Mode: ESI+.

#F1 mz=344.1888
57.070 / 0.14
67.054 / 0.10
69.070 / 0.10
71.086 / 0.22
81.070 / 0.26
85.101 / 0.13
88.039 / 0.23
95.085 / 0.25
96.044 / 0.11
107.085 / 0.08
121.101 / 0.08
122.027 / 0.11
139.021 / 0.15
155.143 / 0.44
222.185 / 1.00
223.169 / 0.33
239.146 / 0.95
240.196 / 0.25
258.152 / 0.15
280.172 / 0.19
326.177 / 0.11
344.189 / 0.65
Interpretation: Ion C17H30NO4S+, likely [M+H]+ of C17H29NO4S; structure open. tR 3.3 min.
Assigned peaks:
- 344.189 precursor
- 326.177 C17H28NO3S+ (H2O lost)
- 280.172 C16H26NOS+ (CH2O2 + H2O lost)
- 258.152 C13H24NO2S+ (C4H6O2 lost)
- 240.196 C14H26NO2+ (C3H4O2S lost)
- 239.146 C14H23OS+ (C3H7NO3 lost)
- 223.169 C14H23O2+ (C3H7NO2S lost)
- 222.185 C14H24NO+ (C3H6O3S lost)
- 155.143 C10H19O+ (C7H11NO3S lost)
- 139.021 C7H7OS+
- 122.027 C3H8NO2S+
- 121.101 C9H13+
- 107.085 C8H11+
- 96.044 C5H6NO+
- 95.085 C7H11+
- 88.039 C3H6NO2+
- 85.101 C6H13+
- 81.070 C6H9+
- 71.086 C5H11+
- 69.070 C5H9+
- 67.054 C5H7+
- 57.070 C4H9+

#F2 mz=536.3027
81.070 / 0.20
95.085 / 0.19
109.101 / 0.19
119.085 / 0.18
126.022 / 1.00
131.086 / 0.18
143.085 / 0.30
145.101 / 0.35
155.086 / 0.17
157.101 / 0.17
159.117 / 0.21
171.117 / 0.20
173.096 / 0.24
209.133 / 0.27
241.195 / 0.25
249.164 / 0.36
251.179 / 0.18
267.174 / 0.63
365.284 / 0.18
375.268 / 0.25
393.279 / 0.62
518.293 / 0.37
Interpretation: Ion formula C29H46NO6S+; adduct and structure open. tR 3.3 min.
Assigned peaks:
- 518.293 C29H44NO5S+ (H2O lost)
- 393.279 C27H37O2+ (C2H9NO4S lost)
- 375.268 C27H35O+ (C2H11NO5S lost)
- 365.284 C26H37O+ (C3H9NO5S lost)
- 267.174 C19H23O+
- 251.179 C19H23+
- 249.164 C19H21+
- 241.195 C18H25+
- 209.133 C16H17+
- 173.096 C12H13O+
- 171.117 C13H15+
- 159.117 C12H15+
- 157.101 C12H13+
- 155.086 C12H11+
- 145.101 C11H13+
- 143.085 C11H11+
- 131.086 C10H11+
- 126.022 C2H8NO3S+
- 119.085 C9H11+
- 109.101 C8H13+
- 95.085 C7H11+
- 81.070 C6H9+

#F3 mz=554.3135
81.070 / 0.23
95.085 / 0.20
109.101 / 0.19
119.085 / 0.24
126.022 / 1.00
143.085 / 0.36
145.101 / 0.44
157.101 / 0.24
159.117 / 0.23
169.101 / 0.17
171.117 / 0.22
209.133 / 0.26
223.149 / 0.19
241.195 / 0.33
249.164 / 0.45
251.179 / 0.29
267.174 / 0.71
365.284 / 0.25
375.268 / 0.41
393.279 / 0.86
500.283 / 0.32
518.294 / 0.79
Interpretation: Ion C29H48NO7S+, likely [M+H]+ of C29H47NO7S; structure open. tR 3.0 min.
Assigned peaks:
- 518.294 C29H44NO5S+ (2 H2O lost)
- 500.283 C29H42NO4S+ (3 H2O lost)
- 393.279 C27H37O2+ (C2H11NO5S lost)
- 375.268 C27H35O+ (C2H13NO6S lost)
- 365.284 C26H37O+ (C3H11NO6S lost)
- 267.174 C19H23O+
- 251.179 C19H23+
- 249.164 C19H21+
- 241.195 C18H25+
- 223.149 C17H19+
- 209.133 C16H17+
- 171.117 C13H15+
- 169.101 C13H13+
- 159.117 C12H15+
- 157.101 C12H13+
- 145.101 C11H13+
- 143.085 C11H11+
- 126.022 C2H8NO3S+
- 119.085 C9H11+
- 109.101 C8H13+
- 95.085 C7H11+
- 81.070 C6H9+
Possible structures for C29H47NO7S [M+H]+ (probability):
- CC(CCCC(C)C1CCC2C3C(O)CC4=CC(=O)CCC4(C)C3CC(O)C12C)C(=O)NCCS(=O)(=O)O (in silico), p=0.17
- not listed, p=0.83

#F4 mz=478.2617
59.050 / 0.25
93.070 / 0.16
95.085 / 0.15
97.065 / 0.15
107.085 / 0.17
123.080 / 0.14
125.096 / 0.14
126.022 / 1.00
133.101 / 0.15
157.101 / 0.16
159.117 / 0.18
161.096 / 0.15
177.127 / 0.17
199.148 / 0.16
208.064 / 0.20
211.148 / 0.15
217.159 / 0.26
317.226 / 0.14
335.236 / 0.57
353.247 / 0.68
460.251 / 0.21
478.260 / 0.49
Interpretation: Ion C26H40NO5S+, likely [M+H]+ of C26H39NO5S; structure open. tR 3.3 min.
Assigned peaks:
- 478.260 precursor
- 460.251 C26H38NO4S+ (H2O lost)
- 353.247 C24H33O2+ (C2H7NO3S lost)
- 335.236 C24H31O+ (C2H9NO4S lost)
- 317.226 C24H29+ (C2H11NO5S lost)
- 217.159 C15H21O+
- 211.148 C16H19+
- 208.064 C7H14NO4S+
- 199.148 C15H19+
- 177.127 C12H17O+
- 161.096 C11H13O+
- 159.117 C12H15+
- 157.101 C12H13+
- 133.101 C10H13+
- 126.022 C2H8NO3S+
- 125.096 C8H13O+
- 123.080 C8H11O+
- 107.085 C8H11+
- 97.065 C6H9O+
- 95.085 C7H11+
- 93.070 C7H9+
- 59.050 C3H7O+
Possible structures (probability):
- CC(CCC(=O)NCCS(=O)(=O)O)C1CCC2C3C=CC4=CC(=O)CCC4(C)C3CCC12C as [M+H]+ (in silico), p=0.17
- CC(CCC(=O)NCCS(=O)(=O)O)C1CCC2C3C(O)CC4=CC(=O)CCC4(C)C3CCC12C as [M+H-H2O]+, p=0.06
- not listed, p=0.77

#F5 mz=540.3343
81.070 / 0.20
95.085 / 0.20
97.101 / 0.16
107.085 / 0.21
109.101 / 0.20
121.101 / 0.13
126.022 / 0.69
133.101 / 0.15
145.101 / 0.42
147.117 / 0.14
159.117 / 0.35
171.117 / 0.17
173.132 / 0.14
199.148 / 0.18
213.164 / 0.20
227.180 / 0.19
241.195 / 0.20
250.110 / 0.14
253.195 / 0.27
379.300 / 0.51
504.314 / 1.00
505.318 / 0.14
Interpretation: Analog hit: Tauro-Obeticholic acid | CCC1C(O)C2C3CCC(C(C)CCC(=O)NCCS(=O)(=O)O)C3(C)CCC2C2(C)CCC(O)CC12 | [M+H]+ | delta +12.0000 | +C. Formula C29H49NO6S, [M+H]+. Treat the relationship as a lead only. tR 3.3 min.
Assigned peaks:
- 504.314 C29H46NO4S+ (2 H2O lost)
- 379.300 C27H39O+ (C2H11NO5S lost)
- 241.195 C18H25+
- 213.164 C16H21+
- 199.148 C15H19+
- 173.132 C13H17+
- 171.117 C13H15+
- 159.117 C12H15+
- 147.117 C11H15+
- 145.101 C11H13+
- 133.101 C10H13+
- 126.022 C2H8NO3S+
- 121.101 C9H13+
- 109.101 C8H13+
- 107.085 C8H11+
- 95.085 C7H11+
- 81.070 C6H9+

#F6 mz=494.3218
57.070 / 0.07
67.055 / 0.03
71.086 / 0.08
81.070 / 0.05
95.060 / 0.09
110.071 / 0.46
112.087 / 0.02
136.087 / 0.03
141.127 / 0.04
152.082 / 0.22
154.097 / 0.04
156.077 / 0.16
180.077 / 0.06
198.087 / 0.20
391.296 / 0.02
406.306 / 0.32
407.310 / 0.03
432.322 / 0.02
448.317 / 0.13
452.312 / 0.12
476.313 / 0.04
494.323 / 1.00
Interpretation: Ion C26H44N3O6+, likely [M+H]+ of C26H43N3O6; structure open. tR 3.2 min.
Assigned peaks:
- 494.323 precursor
- 476.313 C26H42N3O5+ (H2O lost)
- 452.312 C24H42N3O5+ (C2H2O lost)
- 448.317 C25H42N3O4+ (CH2O2 lost)
- 432.322 C25H42N3O3+ (CH2O3 lost)
- 406.306 C23H40N3O3+ (C3H4O3 lost)
- 391.296 C23H39N2O3+ (C3H5NO3 lost)
- 198.087 C8H12N3O3+
- 180.077 C8H10N3O2+
- 156.077 C6H10N3O2+
- 154.097 C7H12N3O+
- 152.082 C7H10N3O+
- 141.127 C9H17O+
- 136.087 C7H10N3+
- 112.087 C5H10N3+
- 110.071 C5H8N3+
- 95.060 C5H7N2+
- 81.070 C6H9+
- 71.086 C5H11+
- 67.055 C5H7+
- 57.070 C4H9+
Possible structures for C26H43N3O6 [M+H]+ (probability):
- CC(=O)N(C(=O)CCCCCCCCCCCCCCCCC(=O)O)C(Cc1cnc[nH]1)C(=O)O (in silico), p=0.17
- not listed, p=0.83

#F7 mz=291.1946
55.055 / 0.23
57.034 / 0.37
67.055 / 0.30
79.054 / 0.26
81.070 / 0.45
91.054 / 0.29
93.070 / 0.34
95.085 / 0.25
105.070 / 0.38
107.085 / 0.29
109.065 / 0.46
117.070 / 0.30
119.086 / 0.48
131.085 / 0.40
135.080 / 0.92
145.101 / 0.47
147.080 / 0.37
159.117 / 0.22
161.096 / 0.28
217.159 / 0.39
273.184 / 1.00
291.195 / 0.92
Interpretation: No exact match. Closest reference: FA 18:3;O2 ([M+H-H2O]+ 293.2111), shifted by -2.0157 (-H2). That gives C18H27O3+. The scaffold is a hypothesis. tR 3.4 min.
Assigned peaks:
- 291.195 precursor
- 273.184 C18H25O2+ (H2O lost)
- 161.096 C11H13O+ (C7H14O2 lost)
- 159.117 C12H15+ (C6H12O3 lost)
- 147.080 C10H11O+ (C8H16O2 lost)
- 145.101 C11H13+ (C7H14O3 lost)
- 135.080 C9H11O+ (C9H16O2 lost)
- 131.085 C10H11+ (C8H16O3 lost)
- 119.086 C9H11+ (C9H16O3 lost)
- 117.070 C9H9+ (C9H18O3 lost)
- 109.065 C7H9O+ (C11H18O2 lost)
- 107.085 C8H11+ (C10H16O3 lost)
- 105.070 C8H9+ (C10H18O3 lost)
- 95.085 C7H11+ (C11H16O3 lost)
- 93.070 C7H9+ (C11H18O3 lost)
- 91.054 C7H7+
- 81.070 C6H9+
- 79.054 C6H7+
- 67.055 C5H7+
- 57.034 C3H5O+
- 55.055 C4H7+

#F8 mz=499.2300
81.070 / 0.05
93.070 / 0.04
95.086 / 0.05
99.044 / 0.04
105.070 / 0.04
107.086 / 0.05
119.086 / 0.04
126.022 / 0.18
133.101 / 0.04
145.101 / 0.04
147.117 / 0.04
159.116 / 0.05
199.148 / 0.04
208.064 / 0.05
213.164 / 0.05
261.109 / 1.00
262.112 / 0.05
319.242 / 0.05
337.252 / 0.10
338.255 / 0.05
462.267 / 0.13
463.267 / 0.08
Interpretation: Ion formula C26H36NaO8+; adduct and structure open. tR 3.1 min.
Assigned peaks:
- 337.252 C24H33O+ (C2H3NaO7 lost)
- 319.242 C24H31+ (C2H5NaO8 lost)
- 261.109 C13H18NaO4+
- 213.164 C16H21+
- 159.116 C12H15+
- 147.117 C11H15+
- 145.101 C11H13+
- 133.101 C10H13+
- 119.086 C9H11+
- 107.086 C8H11+
- 105.070 C8H9+
- 99.044 C5H7O2+
- 95.086 C7H11+
- 81.070 C6H9+

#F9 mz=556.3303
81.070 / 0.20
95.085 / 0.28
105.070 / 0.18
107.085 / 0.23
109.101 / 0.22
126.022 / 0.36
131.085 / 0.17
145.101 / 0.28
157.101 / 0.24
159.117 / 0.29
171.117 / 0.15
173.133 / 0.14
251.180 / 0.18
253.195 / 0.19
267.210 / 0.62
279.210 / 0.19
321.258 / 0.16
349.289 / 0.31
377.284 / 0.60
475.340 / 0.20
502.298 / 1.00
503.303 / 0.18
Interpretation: Ion C29H50NO7S+, likely [M+H]+ of C29H49NO7S; structure open. tR 3.3 min.
Assigned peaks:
- 502.298 C29H44NO4S+ (3 H2O lost)
- 475.340 C29H47O5+ (H3NO2S lost)
- 377.284 C27H37O+ (C2H13NO6S lost)
- 349.289 C26H37+
- 279.210 C21H27+
- 267.210 C20H27+
- 253.195 C19H25+
- 251.180 C19H23+
- 173.133 C13H17+
- 171.117 C13H15+
- 159.117 C12H15+
- 157.101 C12H13+
- 145.101 C11H13+
- 131.085 C10H11+
- 126.022 C2H8NO3S+
- 109.101 C8H13+
- 107.085 C8H11+
- 105.070 C8H9+
- 95.085 C7H11+
- 81.070 C6H9+

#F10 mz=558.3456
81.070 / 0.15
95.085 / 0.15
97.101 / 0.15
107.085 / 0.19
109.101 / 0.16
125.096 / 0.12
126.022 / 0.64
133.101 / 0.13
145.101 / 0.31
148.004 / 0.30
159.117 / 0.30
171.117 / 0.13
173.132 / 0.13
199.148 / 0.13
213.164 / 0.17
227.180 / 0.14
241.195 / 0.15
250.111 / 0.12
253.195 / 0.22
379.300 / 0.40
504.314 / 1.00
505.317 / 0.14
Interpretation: Ion C29H52NO7S+, likely [M+H]+ of C29H51NO7S; structure open. tR 3.3 min.
Assigned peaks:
- 504.314 C29H46NO4S+ (3 H2O lost)
- 379.300 C27H39O+ (C2H13NO6S lost)
- 253.195 C19H25+
- 250.111 C10H20NO4S+
- 241.195 C18H25+
- 227.180 C17H23+
- 213.164 C16H21+
- 199.148 C15H19+
- 173.132 C13H17+
- 171.117 C13H15+
- 159.117 C12H15+
- 145.101 C11H13+
- 133.101 C10H13+
- 126.022 C2H8NO3S+
- 125.096 C8H13O+
- 109.101 C8H13+
- 107.085 C8H11+
- 97.101 C7H13+
- 95.085 C7H11+
- 81.070 C6H9+

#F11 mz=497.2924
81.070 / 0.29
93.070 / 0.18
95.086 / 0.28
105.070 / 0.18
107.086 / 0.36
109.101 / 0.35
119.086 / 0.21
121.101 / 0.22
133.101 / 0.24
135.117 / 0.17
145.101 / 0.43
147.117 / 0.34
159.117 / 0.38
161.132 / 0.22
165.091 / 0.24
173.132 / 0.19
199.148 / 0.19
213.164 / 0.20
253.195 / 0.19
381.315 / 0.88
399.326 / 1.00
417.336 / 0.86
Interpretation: Ion formula C27H45O6S+; adduct and structure open. tR 3.3 min.
Assigned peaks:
- 417.336 C27H45O3+ (SO3 lost)
- 399.326 C27H43O2+ (H2O4S lost)
- 253.195 C19H25+
- 213.164 C16H21+
- 199.148 C15H19+
- 173.132 C13H17+
- 165.091 C10H13O2+
- 161.132 C12H17+
- 159.117 C12H15+
- 147.117 C11H15+
- 145.101 C11H13+
- 135.117 C10H15+
- 133.101 C10H13+
- 121.101 C9H13+
- 119.086 C9H11+
- 109.101 C8H13+
- 107.086 C8H11+
- 105.070 C8H9+
- 95.086 C7H11+
- 93.070 C7H9+
- 81.070 C6H9+

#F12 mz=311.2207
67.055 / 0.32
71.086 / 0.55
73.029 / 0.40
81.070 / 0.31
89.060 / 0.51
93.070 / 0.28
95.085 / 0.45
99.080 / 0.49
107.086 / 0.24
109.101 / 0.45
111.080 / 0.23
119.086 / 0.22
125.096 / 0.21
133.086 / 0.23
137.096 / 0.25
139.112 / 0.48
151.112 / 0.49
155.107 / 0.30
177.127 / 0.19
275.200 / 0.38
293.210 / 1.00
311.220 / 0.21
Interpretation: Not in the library, but it fragments like FA 18:3;O offset by +15.9949 = +O. That gives C18H30O4 ([M+H]+). The formula is firmer than the structure. tR 3.3 min.
Assigned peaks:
- 311.220 precursor
- 293.210 C18H29O3+ (H2O lost)
- 177.127 C12H17O+ (C6H14O3 lost)
- 151.112 C10H15O+ (C8H16O3 lost)
- 139.112 C9H15O+ (C9H16O3 lost)
- 137.096 C9H13O+ (C9H18O3 lost)
- 125.096 C8H13O+ (C10H18O3 lost)
- 119.086 C9H11+ (C9H20O4 lost)
- 111.080 C7H11O+
- 109.101 C8H13+
- 107.086 C8H11+
- 99.080 C6H11O+
- 95.085 C7H11+
- 93.070 C7H9+
- 81.070 C6H9+
- 73.029 C3H5O2+
- 71.086 C5H11+
- 67.055 C5H7+

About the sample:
Source given for the study: environmental samples
Mass spectrometer: Q Exactive
Preparation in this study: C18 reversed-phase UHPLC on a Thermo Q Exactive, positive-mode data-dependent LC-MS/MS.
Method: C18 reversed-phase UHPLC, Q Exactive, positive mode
Dataset: EMP 500 Metabolomics
Keywords: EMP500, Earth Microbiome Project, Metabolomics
